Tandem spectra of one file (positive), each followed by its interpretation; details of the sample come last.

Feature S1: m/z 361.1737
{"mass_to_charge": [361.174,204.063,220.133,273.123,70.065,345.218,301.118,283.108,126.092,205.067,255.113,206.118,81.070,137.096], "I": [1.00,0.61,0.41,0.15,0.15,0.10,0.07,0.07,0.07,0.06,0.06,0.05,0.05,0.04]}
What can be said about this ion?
Ion formula C17H26N2NaO5+; adduct and structure open. Another ion of the same compound would help confirm this. It comes off at 185 s.
Annotated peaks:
70.065: C4H8N+
81.070: C6H9+
126.092: C7H12NO+
137.096: C9H13O+
204.063: C9H11NNaO3+ loss of C8H15NO2
206.118: C12H16NO2+ loss of C5H10NNaO3
220.133: C13H18NO2+ loss of C4H8NNaO3
255.113: C15H15N2O2+ loss of C2H11NaO3
273.123: C15H17N2O3+ loss of C2H9NaO2
361.174: C17H26N2NaO5+ precursor

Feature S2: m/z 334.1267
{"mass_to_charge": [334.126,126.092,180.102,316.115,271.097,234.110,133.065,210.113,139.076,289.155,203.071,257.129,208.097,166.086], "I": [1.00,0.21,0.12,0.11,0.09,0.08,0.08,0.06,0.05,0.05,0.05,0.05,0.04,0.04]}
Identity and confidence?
Ion formula C15H21NNaO6+; adduct and structure open. Another ion of the same compound would help confirm this. It comes off at 178 s.
Annotated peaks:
126.092: C7H12NO+
133.065: C9H9O+
139.076: C8H11O2+ loss of C7H10NNaO4
166.086: C9H12NO2+ loss of C6H9NaO4
180.102: C10H14NO2+ loss of C5H7NaO4
203.071: C12H11O3+ loss of C3H10NNaO3
208.097: C11H14NO3+ loss of C4H7NaO3
210.113: C11H16NO3+ loss of C4H5NaO3
234.110: C11H17NNaO3+ loss of C4H4O3
316.115: C15H19NNaO5+ loss of H2O
334.126: C15H21NNaO6+ precursor

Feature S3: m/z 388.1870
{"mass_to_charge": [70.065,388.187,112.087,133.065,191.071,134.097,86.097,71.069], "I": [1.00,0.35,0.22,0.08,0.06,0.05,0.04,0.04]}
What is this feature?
Formula C20H25N3O5 ([M+H]+), rings plus double bonds: 10. No structure assigned. It comes off at 186 s.
Annotated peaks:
70.065: C4H8N+
86.097: C5H12N+
112.087: C5H10N3+
133.065: C9H9O+
134.097: C9H12N+
191.071: C11H11O3+ loss of C9H15N3O2
388.187: C20H26N3O5+ precursor

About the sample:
Organism: Homo sapiens
MS platform: Q Exactive
Method: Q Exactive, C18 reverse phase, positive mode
Treatment: omnivore diet
Extract: methanol-water (1:1)
Material: feces
Material form: lyophilized
Study: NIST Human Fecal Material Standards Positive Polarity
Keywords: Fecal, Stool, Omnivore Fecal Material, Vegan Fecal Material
